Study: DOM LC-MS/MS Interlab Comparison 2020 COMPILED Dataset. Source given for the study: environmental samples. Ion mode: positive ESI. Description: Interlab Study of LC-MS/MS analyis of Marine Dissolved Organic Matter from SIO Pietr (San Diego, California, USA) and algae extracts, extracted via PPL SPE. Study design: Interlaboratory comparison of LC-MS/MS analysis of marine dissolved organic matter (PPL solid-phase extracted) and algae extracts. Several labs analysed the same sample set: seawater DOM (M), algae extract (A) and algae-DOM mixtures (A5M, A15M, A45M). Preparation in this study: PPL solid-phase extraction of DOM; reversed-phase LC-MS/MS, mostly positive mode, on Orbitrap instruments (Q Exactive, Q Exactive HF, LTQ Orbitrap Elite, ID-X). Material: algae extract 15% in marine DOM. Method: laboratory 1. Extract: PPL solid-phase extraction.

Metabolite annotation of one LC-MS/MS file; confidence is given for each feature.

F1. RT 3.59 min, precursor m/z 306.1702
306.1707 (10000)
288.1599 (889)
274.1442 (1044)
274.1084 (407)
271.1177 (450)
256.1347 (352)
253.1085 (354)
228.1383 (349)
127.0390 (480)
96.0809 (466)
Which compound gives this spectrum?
Ion formula C17H24NO4+; adduct and structure open.
Candidates for C17H23NO4 [M+H]+, with the chance of each: 29% COC1CC=C2CCN3CCCC4(O)COC(=O)C=C4C23C1 | 11% COC1CC=C2CCN3CCCC4(CO)OC(=O)C=C4C23C1 | 60% something else
Peak formulas, by exact mass: 306.1707: C17H24NO4+ precursor | 288.1599: C17H22NO3+ | 274.1442: C16H20NO3+ | 228.1383: C15H18NO+ | 127.0390: C6H7O3+ | 96.0809: C6H10N+

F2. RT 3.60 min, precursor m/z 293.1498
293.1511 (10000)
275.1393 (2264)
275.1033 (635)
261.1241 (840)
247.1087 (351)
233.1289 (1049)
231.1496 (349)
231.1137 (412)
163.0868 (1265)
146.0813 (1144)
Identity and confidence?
Tentative composition C15H21N2O4+.
Peak formulas, by exact mass: 293.1511: C15H21N2O4+ precursor | 275.1393: C15H19N2O3+ | 261.1241: C14H17N2O3+ | 247.1087: C13H15N2O3+ | 233.1289: C13H17N2O2+ | 231.1496: C14H19N2O+ | 231.1137: C13H15N2O2+ | 163.0868: C9H11N2O+ | 146.0813: C6H12NO3+

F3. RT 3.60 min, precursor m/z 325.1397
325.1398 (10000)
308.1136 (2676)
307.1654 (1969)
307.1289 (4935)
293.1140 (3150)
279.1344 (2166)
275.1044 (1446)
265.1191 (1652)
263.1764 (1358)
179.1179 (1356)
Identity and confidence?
Ion formula C15H21N2O6+; adduct and structure open.
Peak formulas, by exact mass: 325.1398: C15H21N2O6+ precursor | 308.1136: C15H18NO6+ | 307.1289: C15H19N2O5+ | 293.1140: C14H17N2O5+ | 279.1344: C14H19N2O4+ | 265.1191: C13H17N2O4+ | 179.1179: C10H15N2O+

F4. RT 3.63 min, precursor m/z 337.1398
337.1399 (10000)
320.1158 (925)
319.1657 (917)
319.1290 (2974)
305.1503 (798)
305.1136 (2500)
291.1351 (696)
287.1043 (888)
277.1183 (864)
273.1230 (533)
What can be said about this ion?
Ion formula C16H21N2O6+; adduct and structure open.
Peak formulas, by exact mass: 337.1399: C16H21N2O6+ precursor | 319.1290: C16H19N2O5+ | 305.1136: C15H17N2O5+ | 291.1351: C15H19N2O4+ | 277.1183: C14H17N2O4+ | 273.1230: C15H17N2O3+

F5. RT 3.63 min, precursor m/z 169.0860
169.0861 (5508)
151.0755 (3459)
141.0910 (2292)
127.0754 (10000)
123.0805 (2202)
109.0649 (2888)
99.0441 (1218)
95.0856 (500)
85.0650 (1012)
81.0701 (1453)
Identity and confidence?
Ion formula C9H13O3+; adduct and structure open.
Peak formulas, by exact mass: 169.0861: C9H13O3+ precursor | 151.0755: C9H11O2+ | 141.0910: C8H13O2+ | 127.0754: C7H11O2+ | 123.0805: C8H11O+ | 109.0649: C7H9O+ | 99.0441: C5H7O2+ | 95.0856: C7H11+ | 85.0650: C5H9O+ | 81.0701: C6H9+

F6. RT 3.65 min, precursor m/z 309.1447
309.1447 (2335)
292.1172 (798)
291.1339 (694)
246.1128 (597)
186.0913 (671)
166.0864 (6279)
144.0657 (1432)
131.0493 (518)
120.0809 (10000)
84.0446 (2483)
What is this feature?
Level 3: related to the [M+H]+ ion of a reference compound, CCC(=O)NC(Cc1ccccc1)C(=O)O, with +C3H5NO2 (+87.0320 Da). Ion C15H21N2O5+, neutral C15H20N2O5. The link is tentative.
Peak formulas, by exact mass: 309.1447: C15H21N2O5+ precursor | 166.0864: C9H12NO2+ | 144.0657: C6H10NO3+ | 131.0493: C9H7O+ | 120.0809: C8H10N+

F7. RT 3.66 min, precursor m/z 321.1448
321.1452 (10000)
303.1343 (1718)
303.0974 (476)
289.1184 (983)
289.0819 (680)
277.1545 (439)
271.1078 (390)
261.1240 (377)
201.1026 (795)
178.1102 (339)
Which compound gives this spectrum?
Ion formula C16H21N2O5+; adduct and structure open.
Peak formulas, by exact mass: 321.1452: C16H21N2O5+ precursor | 303.1343: C16H19N2O4+ | 289.1184: C15H17N2O4+ | 277.1545: C15H21N2O3+ | 271.1078: C15H15N2O3+ | 261.1240: C14H17N2O3+ | 201.1026: C12H13N2O+ | 178.1102: C10H14N2O+•

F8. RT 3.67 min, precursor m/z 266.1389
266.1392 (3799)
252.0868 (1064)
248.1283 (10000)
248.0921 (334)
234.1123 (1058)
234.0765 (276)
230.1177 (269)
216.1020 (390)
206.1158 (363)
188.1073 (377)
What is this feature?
Ion formula C14H20NO4+; adduct and structure open.
Peak formulas, by exact mass: 266.1392: C14H20NO4+ precursor | 248.1283: C14H18NO3+ | 234.1123: C13H16NO3+

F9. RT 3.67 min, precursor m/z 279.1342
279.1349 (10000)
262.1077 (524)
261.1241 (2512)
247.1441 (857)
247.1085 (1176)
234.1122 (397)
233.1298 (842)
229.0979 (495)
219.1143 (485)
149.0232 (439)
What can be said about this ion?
Ion formula C14H19N2O4+; adduct and structure open.
Peak formulas, by exact mass: 279.1349: C14H19N2O4+ precursor | 262.1077: C14H16NO4+ | 261.1241: C14H17N2O3+ | 247.1085: C13H15N2O3+ | 234.1122: C13H16NO3+ | 229.0979: C13H13N2O2+ | 149.0232: C8H5O3+

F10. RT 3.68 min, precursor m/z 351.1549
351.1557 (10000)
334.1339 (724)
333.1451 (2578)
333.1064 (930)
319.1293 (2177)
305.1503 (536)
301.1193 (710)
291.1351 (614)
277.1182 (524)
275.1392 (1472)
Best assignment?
Ion formula C17H23N2O6+; adduct and structure open.
Peak formulas, by exact mass: 351.1557: C17H23N2O6+ precursor | 333.1451: C17H21N2O5+ | 319.1293: C16H19N2O5+ | 305.1503: C16H21N2O4+ | 301.1193: C16H17N2O4+ | 291.1351: C15H19N2O4+ | 277.1182: C14H17N2O4+ | 275.1392: C15H19N2O3+

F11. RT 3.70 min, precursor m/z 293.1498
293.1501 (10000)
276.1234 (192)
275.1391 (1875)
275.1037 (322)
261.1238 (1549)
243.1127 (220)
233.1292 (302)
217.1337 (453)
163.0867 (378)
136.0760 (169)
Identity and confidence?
Ion formula C15H21N2O4+; adduct and structure open.
Peak formulas, by exact mass: 293.1501: C15H21N2O4+ precursor | 276.1234: C15H18NO4+ | 275.1391: C15H19N2O3+ | 261.1238: C14H17N2O3+ | 243.1127: C14H15N2O2+ | 233.1292: C13H17N2O2+ | 217.1337: C13H17N2O+ | 163.0867: C9H11N2O+ | 136.0760: C8H10NO+

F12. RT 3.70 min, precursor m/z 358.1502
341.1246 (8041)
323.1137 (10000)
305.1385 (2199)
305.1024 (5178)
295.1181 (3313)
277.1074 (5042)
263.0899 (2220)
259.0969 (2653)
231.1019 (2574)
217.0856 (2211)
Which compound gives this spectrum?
Likely formula C16H20O8 ([M+NH4]+, ion C16H24NO8+).
Peak formulas, by exact mass: 323.1137: C16H19O7+ | 305.1024: C16H17O6+ | 295.1181: C15H19O6+ | 277.1074: C15H17O5+ | 259.0969: C15H15O4+ | 231.1019: C14H15O3+ | 217.0856: C13H13O3+

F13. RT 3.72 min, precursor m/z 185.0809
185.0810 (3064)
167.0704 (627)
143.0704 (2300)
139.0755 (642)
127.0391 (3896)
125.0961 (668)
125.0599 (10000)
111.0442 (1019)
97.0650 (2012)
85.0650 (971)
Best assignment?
Likely formula C9H12O4 ([M+H]+, ion C9H13O4+).
Peak formulas, by exact mass: 185.0810: C9H13O4+ precursor | 167.0704: C9H11O3+ | 143.0704: C7H11O3+ | 139.0755: C8H11O2+ | 127.0391: C6H7O3+ | 125.0599: C7H9O2+ | 111.0442: C6H7O2+ | 97.0650: C6H9O+ | 85.0650: C5H9O+

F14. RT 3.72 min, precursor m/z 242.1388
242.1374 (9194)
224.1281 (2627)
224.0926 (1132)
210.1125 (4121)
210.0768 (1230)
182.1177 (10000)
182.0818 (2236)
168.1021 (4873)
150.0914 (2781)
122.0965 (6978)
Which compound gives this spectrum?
Likely formula C12H19NO4 ([M+H]+, ion C12H20NO4+).
Peak formulas, by exact mass: 242.1374: C12H20NO4+ precursor | 224.1281: C12H18NO3+ | 210.1125: C11H16NO3+ | 182.1177: C10H16NO2+ | 182.0818: C9H12NO3+ | 168.1021: C9H14NO2+ | 150.0914: C9H12NO+ | 122.0965: C8H12N+

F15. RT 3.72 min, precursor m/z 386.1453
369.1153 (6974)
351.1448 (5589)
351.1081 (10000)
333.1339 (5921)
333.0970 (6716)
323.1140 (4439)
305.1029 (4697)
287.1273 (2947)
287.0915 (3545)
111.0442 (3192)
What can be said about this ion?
Likely formula C17H20O9 ([M+NH4]+, ion C17H24NO9+).
Peak formulas, by exact mass: 351.1081: C17H19O8+ | 333.0970: C17H17O7+ | 305.1029: C16H17O6+ | 287.0915: C16H15O5+ | 111.0442: C6H7O2+

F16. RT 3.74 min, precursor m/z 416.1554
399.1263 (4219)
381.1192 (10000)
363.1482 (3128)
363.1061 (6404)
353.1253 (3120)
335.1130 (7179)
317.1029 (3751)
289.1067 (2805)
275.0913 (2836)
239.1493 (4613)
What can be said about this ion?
Likely formula C18H22O10 ([M+NH4]+, ion C18H26NO10+).
Peak formulas, by exact mass: 381.1192: C18H21O9+ | 335.1130: C17H19O7+ | 317.1029: C17H17O6+ | 289.1067: C16H17O5+ | 275.0913: C15H15O5+

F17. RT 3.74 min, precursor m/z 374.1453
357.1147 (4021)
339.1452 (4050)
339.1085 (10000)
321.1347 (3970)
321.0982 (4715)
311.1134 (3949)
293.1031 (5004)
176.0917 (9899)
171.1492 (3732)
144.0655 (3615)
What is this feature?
Ion formula C16H24NO9+; adduct and structure open.
Peak formulas, by exact mass: 339.1085: C16H19O8+ | 311.1134: C15H19O7+ | 293.1031: C15H17O6+ | 176.0917: C7H14NO4+

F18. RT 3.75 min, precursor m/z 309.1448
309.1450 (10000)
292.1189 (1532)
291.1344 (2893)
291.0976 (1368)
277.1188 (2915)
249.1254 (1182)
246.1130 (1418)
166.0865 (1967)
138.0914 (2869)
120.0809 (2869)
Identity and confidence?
Likely formula C15H20N2O5 ([M+H]+, ion C15H21N2O5+). Likely class: Carboxylic acids and derivatives.
Peak formulas, by exact mass: 309.1450: C15H21N2O5+ precursor | 292.1189: C15H18NO5+ | 291.1344: C15H19N2O4+ | 277.1188: C14H17N2O4+ | 246.1130: C14H16NO3+ | 166.0865: C9H12NO2+ | 138.0914: C8H12NO+ | 120.0809: C8H10N+

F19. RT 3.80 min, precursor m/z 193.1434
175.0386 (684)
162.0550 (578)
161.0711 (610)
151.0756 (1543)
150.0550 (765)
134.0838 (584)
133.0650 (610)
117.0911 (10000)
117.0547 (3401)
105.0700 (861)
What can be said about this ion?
Likely formula C9H20O4 ([M+H]+, ion C9H21O4+).
Peak formulas, by exact mass: 117.0911: C6H13O2+ | 105.0700: C8H9+

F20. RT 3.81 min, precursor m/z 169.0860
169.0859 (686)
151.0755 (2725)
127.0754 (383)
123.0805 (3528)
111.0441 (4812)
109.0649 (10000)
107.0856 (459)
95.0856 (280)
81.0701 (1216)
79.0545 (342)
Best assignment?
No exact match. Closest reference: 3-hydroxy-4,6-nonadienoic acid, CCC=CC=CC(O)CC(=O)O ([M+H-H2O]+ 153.0910), shifted by +15.9949 (+O). Ion formula C9H13O3+. Treat the relationship as a lead only.
Peak formulas, by exact mass: 169.0859: C9H13O3+ precursor | 151.0755: C9H11O2+ | 127.0754: C7H11O2+ | 123.0805: C8H11O+ | 111.0441: C6H7O2+ | 109.0649: C7H9O+ | 107.0856: C8H11+ | 81.0701: C6H9+ | 79.0545: C6H7+

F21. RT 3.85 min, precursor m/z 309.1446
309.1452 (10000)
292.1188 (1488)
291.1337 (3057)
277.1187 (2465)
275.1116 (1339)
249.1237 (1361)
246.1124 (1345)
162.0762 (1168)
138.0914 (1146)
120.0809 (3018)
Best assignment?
Ion formula C15H21N2O5+; adduct and structure open.
Peak formulas, by exact mass: 309.1452: C15H21N2O5+ precursor | 292.1188: C15H18NO5+ | 291.1337: C15H19N2O4+ | 277.1187: C14H17N2O4+ | 249.1237: C13H17N2O3+ | 246.1124: C14H16NO3+ | 162.0762: C6H12NO4+ | 138.0914: C8H12NO+ | 120.0809: C8H10N+

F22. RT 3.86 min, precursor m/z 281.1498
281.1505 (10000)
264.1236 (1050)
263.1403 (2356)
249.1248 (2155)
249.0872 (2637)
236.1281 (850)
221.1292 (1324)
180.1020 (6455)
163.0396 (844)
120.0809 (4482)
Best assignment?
Likely formula C14H20N2O4 ([M+H]+, ion C14H21N2O4+). Likely class: Carboxylic acids and derivatives.
Candidates for C14H20N2O4 [M+H]+, with the chance of each: 17% COC(=O)C(Cc1ccccc1)NC(=O)C(N)C(C)O (in silico) | 83% something else
Peak formulas, by exact mass: 281.1505: C14H21N2O4+ precursor | 264.1236: C14H18NO4+ | 236.1281: C13H18NO3+ | 221.1292: C12H17N2O2+ | 180.1020: C10H14NO2+ | 163.0396: C9H7O3+ | 120.0809: C8H10N+

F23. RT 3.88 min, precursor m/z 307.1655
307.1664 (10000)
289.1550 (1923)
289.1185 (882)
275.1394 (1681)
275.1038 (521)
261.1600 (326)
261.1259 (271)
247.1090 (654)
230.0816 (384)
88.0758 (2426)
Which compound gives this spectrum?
Ion formula C16H23N2O4+; adduct and structure open.
Peak formulas, by exact mass: 307.1664: C16H23N2O4+ precursor | 289.1550: C16H21N2O3+ | 275.1394: C15H19N2O3+ | 261.1600: C15H21N2O2+ | 230.0816: C13H12NO3+ | 88.0758: C4H10NO+

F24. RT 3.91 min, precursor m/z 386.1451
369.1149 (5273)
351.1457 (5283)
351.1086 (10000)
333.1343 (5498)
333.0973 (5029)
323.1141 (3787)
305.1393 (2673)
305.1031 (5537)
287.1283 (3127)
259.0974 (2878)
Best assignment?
Likely formula C17H20O9 ([M+NH4]+, ion C17H24NO9+).
Peak formulas, by exact mass: 351.1086: C17H19O8+ | 333.0973: C17H17O7+ | 305.1031: C16H17O6+ | 259.0974: C15H15O4+

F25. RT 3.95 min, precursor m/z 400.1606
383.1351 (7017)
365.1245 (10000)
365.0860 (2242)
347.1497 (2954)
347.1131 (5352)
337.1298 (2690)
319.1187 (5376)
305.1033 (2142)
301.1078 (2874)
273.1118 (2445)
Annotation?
Likely formula C18H22O9 ([M+NH4]+, ion C18H26NO9+).
Peak formulas, by exact mass: 383.1351: C18H23O9+ | 365.1245: C18H21O8+ | 347.1131: C18H19O7+ | 319.1187: C17H19O6+ | 301.1078: C17H17O5+ | 273.1118: C16H17O4+

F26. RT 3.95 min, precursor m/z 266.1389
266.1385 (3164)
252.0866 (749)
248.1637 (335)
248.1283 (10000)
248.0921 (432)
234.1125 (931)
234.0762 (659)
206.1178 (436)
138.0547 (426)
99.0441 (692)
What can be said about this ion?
Ion formula C14H20NO4+; adduct and structure open.
Peak formulas, by exact mass: 266.1385: C14H20NO4+ precursor | 248.1283: C14H18NO3+ | 234.1125: C13H16NO3+ | 206.1178: C12H16NO2+ | 138.0547: C7H8NO2+ | 99.0441: C5H7O2+

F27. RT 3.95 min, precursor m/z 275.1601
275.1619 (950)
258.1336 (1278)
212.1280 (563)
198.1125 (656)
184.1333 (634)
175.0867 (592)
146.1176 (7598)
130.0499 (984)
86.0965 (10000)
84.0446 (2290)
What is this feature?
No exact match. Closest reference: gamma-Glutamylleucine, CC(C)CC(N=C(O)CCC(N)C(=O)O)C(=O)O ([M+H]+ 261.1445), shifted by +14.0157 (+CH2). So [M+H]+ of C12H22N2O5. Most simply one more CH2 (methylated form or homolog), position undetermined.
Peak formulas, by exact mass: 275.1619: C12H23N2O5+ precursor | 258.1336: C12H20NO5+ | 212.1280: C11H18NO3+ | 198.1125: C10H16NO3+ | 184.1333: C10H18NO2+ | 146.1176: C7H16NO2+ | 130.0499: C5H8NO3+ | 86.0965: C5H12N+ | 84.0446: C4H6NO+

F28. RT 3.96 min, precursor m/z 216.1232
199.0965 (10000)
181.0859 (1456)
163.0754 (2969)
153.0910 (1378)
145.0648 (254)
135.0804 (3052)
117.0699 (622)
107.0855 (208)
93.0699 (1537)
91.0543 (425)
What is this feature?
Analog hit: Isolactarorufin | CC1(C)CC2C(C1)C(C)(O)C13CC1(COC3=O)C2O | [M+NH4]+ | delta -68.0626 | -C5H8. That gives C10H14O4 ([M+NH4]+). The formula is firmer than the structure.
Peak formulas, by exact mass: 199.0965: C10H15O4+ | 181.0859: C10H13O3+ | 163.0754: C10H11O2+ | 153.0910: C9H13O2+ | 145.0648: C10H9O+ | 135.0804: C9H11O+ | 117.0699: C9H9+ | 107.0855: C8H11+ | 93.0699: C7H9+ | 91.0543: C7H7+

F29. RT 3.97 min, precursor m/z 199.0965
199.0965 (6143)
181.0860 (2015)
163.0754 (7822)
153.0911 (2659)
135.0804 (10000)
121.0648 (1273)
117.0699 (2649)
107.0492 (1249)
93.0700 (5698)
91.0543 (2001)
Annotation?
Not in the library, but it fragments like Alyxialactone (CC1C(O)CC2C(CO)C(=O)OCC12) offset by -2.0157 = -H2. So [M+H]+ of C10H14O4. Reads as two fewer hydrogens (one more ring or double bond). The link is tentative. May be an in-source fragment of F28.
Peak formulas, by exact mass: 199.0965: C10H15O4+ precursor | 181.0860: C10H13O3+ | 163.0754: C10H11O2+ | 153.0911: C9H13O2+ | 135.0804: C9H11O+ | 121.0648: C8H9O+ | 117.0699: C9H9+ | 107.0492: C7H7O+ | 93.0700: C7H9+ | 91.0543: C7H7+

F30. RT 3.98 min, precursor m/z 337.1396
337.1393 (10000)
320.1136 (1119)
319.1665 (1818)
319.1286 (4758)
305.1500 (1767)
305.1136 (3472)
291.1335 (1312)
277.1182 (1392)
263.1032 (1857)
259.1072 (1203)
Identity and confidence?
Tentative composition C16H21N2O6+.
Peak formulas, by exact mass: 337.1393: C16H21N2O6+ precursor | 320.1136: C16H18NO6+ | 319.1286: C16H19N2O5+ | 305.1136: C15H17N2O5+ | 291.1335: C15H19N2O4+ | 277.1182: C14H17N2O4+ | 263.1032: C13H15N2O4+ | 259.1072: C14H15N2O3+

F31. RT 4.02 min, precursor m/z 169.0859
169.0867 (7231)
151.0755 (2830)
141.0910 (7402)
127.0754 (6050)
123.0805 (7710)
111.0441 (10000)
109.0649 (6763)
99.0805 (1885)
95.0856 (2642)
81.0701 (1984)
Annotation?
Ion formula C9H13O3+; adduct and structure open.
Peak formulas, by exact mass: 169.0867: C9H13O3+ precursor | 151.0755: C9H11O2+ | 141.0910: C8H13O2+ | 127.0754: C7H11O2+ | 123.0805: C8H11O+ | 111.0441: C6H7O2+ | 109.0649: C7H9O+ | 99.0805: C6H11O+ | 95.0856: C7H11+ | 81.0701: C6H9+

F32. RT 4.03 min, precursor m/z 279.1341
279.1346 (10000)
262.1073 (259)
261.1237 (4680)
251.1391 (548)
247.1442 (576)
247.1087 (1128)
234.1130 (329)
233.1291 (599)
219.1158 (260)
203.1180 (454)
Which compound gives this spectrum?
Ion formula C14H19N2O4+; adduct and structure open.
Peak formulas, by exact mass: 279.1346: C14H19N2O4+ precursor | 262.1073: C14H16NO4+ | 261.1237: C14H17N2O3+ | 251.1391: C13H19N2O3+ | 247.1087: C13H15N2O3+ | 234.1130: C13H16NO3+ | 233.1291: C13H17N2O2+ | 203.1180: C12H15N2O+

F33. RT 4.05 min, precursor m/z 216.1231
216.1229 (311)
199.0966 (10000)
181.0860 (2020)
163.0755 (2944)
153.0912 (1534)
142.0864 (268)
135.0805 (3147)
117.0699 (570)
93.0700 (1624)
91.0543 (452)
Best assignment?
Ion formula C10H18NO4+; adduct and structure open.
Peak formulas, by exact mass: 216.1229: C10H18NO4+ precursor | 199.0966: C10H15O4+ | 181.0860: C10H13O3+ | 163.0755: C10H11O2+ | 153.0912: C9H13O2+ | 135.0805: C9H11O+ | 117.0699: C9H9+ | 93.0700: C7H9+ | 91.0543: C7H7+

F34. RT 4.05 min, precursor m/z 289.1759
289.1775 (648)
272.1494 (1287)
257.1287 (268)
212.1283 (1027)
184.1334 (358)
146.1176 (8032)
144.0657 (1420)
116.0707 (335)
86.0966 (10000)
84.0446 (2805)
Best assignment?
Likely formula C13H24N2O5 ([M+H]+, ion C13H25N2O5+). Likely class: Carboxylic acids and derivatives.
Candidates for C13H24N2O5 [M+H]+, with the chance of each: 13% COC(=O)C(N)CCC(=O)NC(CC(C)C)C(=O)OC (in silico) | 87% something else
Peak formulas, by exact mass: 289.1775: C13H25N2O5+ precursor | 272.1494: C13H22NO5+ | 212.1283: C11H18NO3+ | 146.1176: C7H16NO2+ | 144.0657: C6H10NO3+ | 86.0966: C5H12N+ | 84.0446: C4H6NO+

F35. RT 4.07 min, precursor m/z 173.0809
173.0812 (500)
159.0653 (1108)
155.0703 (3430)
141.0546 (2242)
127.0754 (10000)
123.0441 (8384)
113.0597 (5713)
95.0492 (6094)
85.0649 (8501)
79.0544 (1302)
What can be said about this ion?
Ion formula C8H13O4+; adduct and structure open.
Peak formulas, by exact mass: 173.0812: C8H13O4+ precursor | 159.0653: C7H11O4+ | 155.0703: C8H11O3+ | 141.0546: C7H9O3+ | 127.0754: C7H11O2+ | 123.0441: C7H7O2+ | 113.0597: C6H9O2+ | 95.0492: C6H7O+ | 85.0649: C5H9O+ | 79.0544: C6H7+

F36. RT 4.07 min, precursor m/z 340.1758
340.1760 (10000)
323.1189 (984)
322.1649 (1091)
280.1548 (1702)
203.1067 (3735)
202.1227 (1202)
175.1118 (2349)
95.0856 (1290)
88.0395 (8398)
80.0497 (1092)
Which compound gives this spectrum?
Likely formula C17H25NO6 ([M+H]+, ion C17H26NO6+).
Peak formulas, by exact mass: 340.1760: C17H26NO6+ precursor | 322.1649: C17H24NO5+ | 280.1548: C15H22NO4+ | 203.1067: C13H15O2+ | 202.1227: C13H16NO+ | 175.1118: C12H15O+ | 95.0856: C7H11+ | 88.0395: C3H6NO2+ | 80.0497: C5H6N+

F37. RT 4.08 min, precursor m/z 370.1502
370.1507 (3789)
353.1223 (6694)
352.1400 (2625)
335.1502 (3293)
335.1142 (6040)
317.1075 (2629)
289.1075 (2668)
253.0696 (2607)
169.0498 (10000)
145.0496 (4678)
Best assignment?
Ion formula C17H24NO8+; adduct and structure open.
Peak formulas, by exact mass: 370.1507: C17H24NO8+ precursor | 353.1223: C17H21O8+ | 352.1400: C17H22NO7+ | 289.1075: C16H17O5+ | 169.0498: C8H9O4+ | 145.0496: C6H9O4+

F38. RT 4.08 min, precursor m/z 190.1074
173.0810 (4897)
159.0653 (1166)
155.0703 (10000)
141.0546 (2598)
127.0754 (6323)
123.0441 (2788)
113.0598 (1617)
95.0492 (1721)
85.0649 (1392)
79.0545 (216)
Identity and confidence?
Likely formula C8H12O4 ([M+NH4]+, ion C8H16NO4+).
Candidates for C8H12O4 [M+NH4]+, with the chance of each: 13% methyl 5,5-dimethyl-2-oxooxolane-3-carboxylate, COC(=O)C1CC(C)(C)OC1=O | 3% methyl (2R,3R)-2,3-dimethyl-5-oxooxolane-2-carboxylate, COC(=O)C1(C)OC(=O)CC1C | 84% something else
Peak formulas, by exact mass: 173.0810: C8H13O4+ | 159.0653: C7H11O4+ | 155.0703: C8H11O3+ | 141.0546: C7H9O3+ | 127.0754: C7H11O2+ | 123.0441: C7H7O2+ | 113.0598: C6H9O2+ | 95.0492: C6H7O+ | 85.0649: C5H9O+
